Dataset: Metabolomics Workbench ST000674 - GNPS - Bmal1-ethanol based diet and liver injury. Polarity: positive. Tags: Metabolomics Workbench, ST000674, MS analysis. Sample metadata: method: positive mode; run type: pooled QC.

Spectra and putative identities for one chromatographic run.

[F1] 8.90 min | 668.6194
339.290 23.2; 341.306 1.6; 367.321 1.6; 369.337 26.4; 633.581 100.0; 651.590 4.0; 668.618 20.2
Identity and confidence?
Main product ions: 633.581 C41H77O4+, 369.337 C23H45O3+, 339.290 C21H39O3+. DG 18:1_20:0, C41H78O5, [M+NH4]+; diacylglycerol by its class-specific fragments.

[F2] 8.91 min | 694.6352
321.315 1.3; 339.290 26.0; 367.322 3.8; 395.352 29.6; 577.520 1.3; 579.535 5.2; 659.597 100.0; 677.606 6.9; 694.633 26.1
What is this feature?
Fragment formulas: 659.597 C43H79O4+, 395.352 C25H47O3+. Fragments are those of a diacylglycerol. Mass fits DG 18:1_22:1, C43H80O5, as [M+NH4]+.

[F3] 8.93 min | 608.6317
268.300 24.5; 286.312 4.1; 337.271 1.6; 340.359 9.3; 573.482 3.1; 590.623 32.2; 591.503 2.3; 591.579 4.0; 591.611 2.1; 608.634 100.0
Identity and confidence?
Fragments: 590.623 C40H80NO+, 340.359 C22H46NO+, 286.312 C18H40NO+, 268.300 C18H38N+. Likely formula C40H81NO2 ([M+H]+, ion C40H82NO2+). Likely class: Fatty Acyls. Confidence 0.98.
Chance of each structure for C40H81NO2 [M+H]+: N-[(2S,3R)-3-hydroxyoctadecan-2-yl]docosanamide, CCCCCCCCCCCCCCCCCCCCCC(=O)NC(C)C(O)CCCCCCCCCCCCCCC: 0.30; CCCCCCCCCCCCCCCCCCCCCC(=O)NC(CO)CCCCCCCCCCCCCCCC (in silico): 0.05; something else: 0.65

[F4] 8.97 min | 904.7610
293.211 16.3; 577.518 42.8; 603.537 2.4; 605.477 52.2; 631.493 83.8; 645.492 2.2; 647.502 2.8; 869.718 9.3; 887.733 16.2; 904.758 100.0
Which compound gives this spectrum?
Main product ions: 887.733 C55H99O8+, 631.493 C39H67O6+, 605.477 C37H65O6+, 577.518 C37H69O4+, 293.211 C18H29O3+. Tentative: TG 52:4;O2 (C55H98O8, [M+NH4]+). Class: triacylglycerol.

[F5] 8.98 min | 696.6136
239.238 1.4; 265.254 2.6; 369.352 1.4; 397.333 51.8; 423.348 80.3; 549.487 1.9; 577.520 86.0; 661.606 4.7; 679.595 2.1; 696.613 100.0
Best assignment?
Fragments: 577.520 C37H69O4+, 423.348 C26H47O4+. Likely formula C42H78O6 ([M+NH4]+, ion C42H82NO6+). Likely class: Glycerolipids. Confidence 0.98.

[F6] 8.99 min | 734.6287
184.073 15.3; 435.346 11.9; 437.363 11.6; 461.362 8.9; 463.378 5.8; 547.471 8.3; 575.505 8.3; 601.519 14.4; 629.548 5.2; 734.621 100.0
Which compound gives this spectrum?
Fragments: 601.519 C39H69O4+, 435.346 C27H47O4+. triacylglycerol; TG 42:3; C45H80O6; [M+NH4]+.

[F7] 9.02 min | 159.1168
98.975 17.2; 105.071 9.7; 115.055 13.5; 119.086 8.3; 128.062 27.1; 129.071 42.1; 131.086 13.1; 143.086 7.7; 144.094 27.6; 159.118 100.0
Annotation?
Assigned ions: 131.086 C10H11+, 129.071 C10H9+, 115.055 C9H7+. Ion formula C12H15+; adduct and structure open. Confidence 1.00.

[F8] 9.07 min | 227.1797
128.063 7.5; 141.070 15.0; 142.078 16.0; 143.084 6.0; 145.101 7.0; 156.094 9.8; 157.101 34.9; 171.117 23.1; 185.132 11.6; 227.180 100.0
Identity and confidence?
Ion formula C17H23+; adduct and structure open. Confidence 0.99.
Chance of each structure for C17H24O [M+H-H2O]+: 1,1,4a,6-tetramethyl-3,4,9,9a-tetrahydro-2H-fluoren-9-ol, Cc1ccc2c(c1)C1(C)CCCC(C)(C)C1C2O: 0.15; CC1(C)CCC(C)(C)c2cc3c(cc21)CCC3O: 0.13; CC(=O)c1cc2c(cc1C)C(C)(C)CCC2(C)C: 0.05; 2,5,5,7,7-pentamethyl-1,2,3,6-tetrahydro-s-indacen-1-ol, CC1Cc2cc3c(cc2C1O)C(C)(C)CC3(C)C: 0.05; something else: 0.62

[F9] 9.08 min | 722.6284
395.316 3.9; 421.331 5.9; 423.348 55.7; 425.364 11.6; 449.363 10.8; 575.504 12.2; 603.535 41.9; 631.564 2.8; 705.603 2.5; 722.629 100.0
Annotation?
Peaks explained: 603.535 C39H71O4+, 575.504 C37H67O4+, 425.364 C26H49O4+, 423.348 C26H47O4+. triacylglycerol; TG 41:2; C44H80O6; [M+NH4]+. Only the total of carbons and double bonds is known.

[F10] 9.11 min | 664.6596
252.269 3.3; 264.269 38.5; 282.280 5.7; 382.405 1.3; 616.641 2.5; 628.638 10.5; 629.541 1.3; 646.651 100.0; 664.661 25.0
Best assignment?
Main product ions: 646.651 C43H84NO2+, 264.269 C18H34N+. ceramide; Cer 18:1;O2/25:0; C43H85NO3; [M+H]+. Double-bond positions are not determined.

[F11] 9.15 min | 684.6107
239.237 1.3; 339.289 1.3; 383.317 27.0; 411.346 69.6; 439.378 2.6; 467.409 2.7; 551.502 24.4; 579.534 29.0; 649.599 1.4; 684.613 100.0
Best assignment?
Assigned ions: 579.534 C37H71O4+, 411.346 C25H47O4+. triacylglycerol; TG 38:0; C41H78O6; [M+NH4]+.

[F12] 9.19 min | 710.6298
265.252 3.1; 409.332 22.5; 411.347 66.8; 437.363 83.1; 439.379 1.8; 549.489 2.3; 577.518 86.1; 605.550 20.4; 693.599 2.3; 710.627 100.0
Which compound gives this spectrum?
Peaks explained: 577.518 C37H69O4+, 437.363 C27H49O4+. Lipid: TG 40:1 (C43H80O6, [M+NH4]+). Sum composition; the individual chains are not resolved.

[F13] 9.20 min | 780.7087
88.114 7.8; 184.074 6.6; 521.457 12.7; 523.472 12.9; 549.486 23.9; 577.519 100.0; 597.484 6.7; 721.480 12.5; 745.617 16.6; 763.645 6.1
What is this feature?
Peaks explained: 577.519 C37H69O4+, 549.486 C35H65O4+, 523.472 C33H63O4+, 521.457 C33H61O4+. Best ion formula, uncertain: C48H94NO6+.

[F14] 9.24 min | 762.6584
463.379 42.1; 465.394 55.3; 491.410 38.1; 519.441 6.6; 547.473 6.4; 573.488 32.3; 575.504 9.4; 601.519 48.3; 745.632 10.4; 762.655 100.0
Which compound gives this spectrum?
Assigned ions: 601.519 C39H69O4+, 491.410 C31H55O4+, 465.394 C29H53O4+, 463.379 C29H51O4+. Lipid: TG 44:3 (C47H84O6, [M+NH4]+). Sum composition; the individual chains are not resolved.

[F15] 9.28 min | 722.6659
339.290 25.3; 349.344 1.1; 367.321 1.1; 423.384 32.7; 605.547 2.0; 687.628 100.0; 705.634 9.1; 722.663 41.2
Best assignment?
Fragments: 687.628 C45H83O4+, 423.384 C27H51O3+, 339.290 C21H39O3+. Fragments are those of a diacylglycerol. Mass fits DG 18:1_24:1, C45H84O5, as [M+NH4]+.

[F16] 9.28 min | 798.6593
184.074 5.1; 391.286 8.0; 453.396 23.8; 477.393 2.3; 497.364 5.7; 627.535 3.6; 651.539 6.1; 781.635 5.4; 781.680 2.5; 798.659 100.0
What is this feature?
Fragments: 651.539 C43H71O4+, 497.364 C32H49O4+, 453.396 C28H53O4+, 391.286 C24H39O4+. triacylglycerol; TG 47:6; C50H84O6; [M+NH4]+.

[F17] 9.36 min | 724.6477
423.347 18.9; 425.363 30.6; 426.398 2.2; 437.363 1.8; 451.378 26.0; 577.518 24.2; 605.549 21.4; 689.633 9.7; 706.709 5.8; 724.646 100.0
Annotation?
Peaks explained: 577.518 C37H69O4+, 451.378 C28H51O4+, 425.363 C26H49O4+. Ion formula C44H86NO6+; adduct and structure open. Likely class: Glycerolipids. Confidence 0.96.

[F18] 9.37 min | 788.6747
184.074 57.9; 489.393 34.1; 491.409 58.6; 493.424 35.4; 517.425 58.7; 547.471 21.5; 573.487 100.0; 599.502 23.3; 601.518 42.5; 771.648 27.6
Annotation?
Fragment formulas: 573.487 C37H65O4+, 517.425 C33H57O4+. Level 3: TG 46:4 | C49H86O6 | [M+NH4]+. Only the total of carbons and double bonds is known.

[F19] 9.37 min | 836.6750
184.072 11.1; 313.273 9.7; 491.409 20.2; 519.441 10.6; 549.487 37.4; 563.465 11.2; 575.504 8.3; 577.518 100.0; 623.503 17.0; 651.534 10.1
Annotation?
triacylglycerol; TG 50:8; C53H86O6; [M+NH4]+. Only the total of carbons and double bonds is known.

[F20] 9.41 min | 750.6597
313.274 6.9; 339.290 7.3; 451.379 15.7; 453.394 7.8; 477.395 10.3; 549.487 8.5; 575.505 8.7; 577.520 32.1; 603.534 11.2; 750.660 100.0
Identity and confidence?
Fragments: 603.534 C39H71O4+, 577.520 C37H69O4+, 477.395 C30H53O4+, 451.379 C28H51O4+. Level 3: TG 43:2 | C46H84O6 | [M+NH4]+.

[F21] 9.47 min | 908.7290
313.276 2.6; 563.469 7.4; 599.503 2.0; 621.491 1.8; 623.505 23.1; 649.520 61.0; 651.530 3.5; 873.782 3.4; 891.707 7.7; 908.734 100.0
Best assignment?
Ion formula C55H99NNaO7+; adduct and structure open. This ion alone may not settle the call. Confidence 0.92.

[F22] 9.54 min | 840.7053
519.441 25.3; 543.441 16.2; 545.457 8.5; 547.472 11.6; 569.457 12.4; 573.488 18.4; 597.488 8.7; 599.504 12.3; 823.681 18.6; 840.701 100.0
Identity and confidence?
Fragments: 823.681 C53H91O6+, 573.488 C37H65O4+, 543.441 C35H59O4+, 519.441 C33H59O4+. [M+NH4]+ of TG 50:6, C53H90O6 (rule-based lipid annotation).

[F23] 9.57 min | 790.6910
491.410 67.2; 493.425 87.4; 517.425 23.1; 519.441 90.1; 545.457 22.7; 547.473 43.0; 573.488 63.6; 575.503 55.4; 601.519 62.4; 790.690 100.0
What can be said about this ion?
Main product ions: 601.519 C39H69O4+, 575.503 C37H67O4+, 573.488 C37H65O4+, 519.441 C33H59O4+, 493.425 C31H57O4+, 491.410 C31H55O4+. Lipid: TG 46:3 (C49H88O6, [M+NH4]+). Sum composition; the individual chains are not resolved.

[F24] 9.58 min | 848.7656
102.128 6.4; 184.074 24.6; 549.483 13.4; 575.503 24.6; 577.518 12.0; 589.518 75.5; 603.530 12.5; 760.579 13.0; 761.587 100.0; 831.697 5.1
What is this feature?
Assigned ions: 589.518 C38H69O4+, 575.503 C37H67O4+. triacylglycerol; TG 50:2; C53H98O6; [M+NH4]+. Only the total of carbons and double bonds is known.

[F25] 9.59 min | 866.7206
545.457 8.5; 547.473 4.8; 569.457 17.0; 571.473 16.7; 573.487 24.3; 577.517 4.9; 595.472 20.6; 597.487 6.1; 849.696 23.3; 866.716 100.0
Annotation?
Main product ions: 849.696 C55H93O6+, 595.472 C39H63O4+, 573.487 C37H65O4+, 571.473 C37H63O4+, 569.457 C37H61O4+, 545.457 C35H61O4+. triacylglycerol; TG 52:7; C55H92O6; [M+NH4]+.

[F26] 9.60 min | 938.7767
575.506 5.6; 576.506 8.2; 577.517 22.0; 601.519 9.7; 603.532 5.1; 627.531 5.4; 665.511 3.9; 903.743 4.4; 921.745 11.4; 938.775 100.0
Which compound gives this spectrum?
Ion formula C57H105NNaO7+; adduct and structure open. This ion alone may not settle the call. Confidence 0.91.

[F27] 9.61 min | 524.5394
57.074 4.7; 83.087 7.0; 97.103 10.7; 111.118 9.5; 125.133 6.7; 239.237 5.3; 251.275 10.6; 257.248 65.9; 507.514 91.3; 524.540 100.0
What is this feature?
Fragments: 507.514 C34H67O2+, 257.248 C16H33O2+, 239.237 C16H31O+, 125.133 C9H17+. Likely formula C34H66O2 ([M+NH4]+, ion C34H70NO2+). Likely class: Fatty Acyls. Confidence 0.97.
Chance of each structure for C34H66O2 [M+NH4]+: CCCCCCCCCC=CCCCCCCCOC(=O)CCCCCCCCCCCCCCC (in silico): 0.14; something else: 0.86

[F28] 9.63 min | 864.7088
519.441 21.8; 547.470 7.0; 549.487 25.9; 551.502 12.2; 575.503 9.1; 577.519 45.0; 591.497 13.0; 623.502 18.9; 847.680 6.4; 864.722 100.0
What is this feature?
Main product ions: 577.519 C37H69O4+, 549.487 C35H65O4+, 519.441 C33H59O4+. Likely formula C55H90O6 ([M+NH4]+, ion C55H94NO6+). Likely class: Glycerolipids. Confidence 0.91.

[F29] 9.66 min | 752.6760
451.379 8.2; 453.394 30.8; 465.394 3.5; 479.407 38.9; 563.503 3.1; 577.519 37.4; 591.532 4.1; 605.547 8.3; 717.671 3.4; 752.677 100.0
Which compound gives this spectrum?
Main product ions: 577.519 C37H69O4+, 465.394 C29H53O4+, 453.394 C28H53O4+, 451.379 C28H51O4+. triacylglycerol; TG 43:1; C46H86O6; [M+NH4]+.

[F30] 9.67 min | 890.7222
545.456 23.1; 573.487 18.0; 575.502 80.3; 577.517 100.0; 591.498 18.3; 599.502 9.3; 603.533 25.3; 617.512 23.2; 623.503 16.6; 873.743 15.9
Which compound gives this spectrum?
Fragment formulas: 617.512 C39H69O5+, 603.533 C39H71O4+, 575.502 C37H67O4+. Lipid: TG 54:9 (C57H92O6, [M+NH4]+).

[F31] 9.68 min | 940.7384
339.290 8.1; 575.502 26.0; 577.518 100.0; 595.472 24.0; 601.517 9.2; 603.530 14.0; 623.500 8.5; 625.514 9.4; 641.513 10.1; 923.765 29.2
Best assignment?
Fragments: 641.513 C41H69O5+, 595.472 C39H63O4+, 577.518 C37H69O4+, 575.502 C37H67O4+, 339.290 C21H39O3+. [M+NH4]+ of TG 58:12, C61H94O6 (rule-based lipid annotation).

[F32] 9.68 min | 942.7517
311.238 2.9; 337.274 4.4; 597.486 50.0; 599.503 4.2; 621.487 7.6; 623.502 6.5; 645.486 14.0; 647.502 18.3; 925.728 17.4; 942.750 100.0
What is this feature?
Lipid: TG 58:11 (C61H96O6, [M+NH4]+). Only the total of carbons and double bonds is known.

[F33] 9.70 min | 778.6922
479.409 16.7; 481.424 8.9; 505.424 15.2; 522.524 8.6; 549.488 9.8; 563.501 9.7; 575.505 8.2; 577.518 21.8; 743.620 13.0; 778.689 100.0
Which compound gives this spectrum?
Fragments: 577.518 C37H69O4+, 549.488 C35H65O4+, 505.424 C32H57O4+, 479.409 C30H55O4+. Ion formula C48H92NO6+; adduct and structure open. Likely class: Glycerolipids. Confidence 1.00.

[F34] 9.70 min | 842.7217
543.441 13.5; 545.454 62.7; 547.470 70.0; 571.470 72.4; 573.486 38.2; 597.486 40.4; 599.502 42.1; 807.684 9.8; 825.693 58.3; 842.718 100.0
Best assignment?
Main product ions: 599.502 C39H67O4+, 597.486 C39H65O4+, 573.486 C37H65O4+, 543.441 C35H59O4+. Lipid: TG 50:5 (C53H92O6, [M+NH4]+).

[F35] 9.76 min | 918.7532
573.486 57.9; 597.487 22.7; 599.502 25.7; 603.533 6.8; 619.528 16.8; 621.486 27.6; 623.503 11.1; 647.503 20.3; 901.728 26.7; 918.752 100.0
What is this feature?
Main product ions: 901.728 C59H97O6+, 621.486 C41H65O4+, 599.502 C39H67O4+. Lipid: TG 56:9 (C59H96O6, [M+NH4]+). Only the total of carbons and double bonds is known.

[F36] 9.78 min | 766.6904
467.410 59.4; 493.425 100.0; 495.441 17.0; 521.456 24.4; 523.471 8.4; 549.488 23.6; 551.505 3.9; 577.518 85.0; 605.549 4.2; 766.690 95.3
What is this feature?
Assigned ions: 577.518 C37H69O4+, 493.425 C31H57O4+. Lipid: TG 44:1 (C47H88O6, [M+NH4]+). Sum composition; the individual chains are not resolved.

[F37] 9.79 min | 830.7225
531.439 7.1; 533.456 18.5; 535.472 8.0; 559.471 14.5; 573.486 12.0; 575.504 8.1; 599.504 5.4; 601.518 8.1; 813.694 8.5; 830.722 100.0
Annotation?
Fragments: 601.518 C39H69O4+, 575.504 C37H67O4+, 559.471 C36H63O4+, 535.472 C34H63O4+, 533.456 C34H61O4+, 531.439 C34H59O4+. Level 3: TG 49:4 | C52H92O6 | [M+NH4]+. Only the total of carbons and double bonds is known.

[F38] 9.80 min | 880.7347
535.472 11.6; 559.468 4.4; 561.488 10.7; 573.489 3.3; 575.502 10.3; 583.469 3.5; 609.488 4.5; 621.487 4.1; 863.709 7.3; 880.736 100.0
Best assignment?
Main product ions: 575.502 C37H67O4+, 561.488 C36H65O4+, 535.472 C34H63O4+. [M+NH4]+ of TG 53:7, C56H94O6 (rule-based lipid annotation). Sum composition; the individual chains are not resolved.
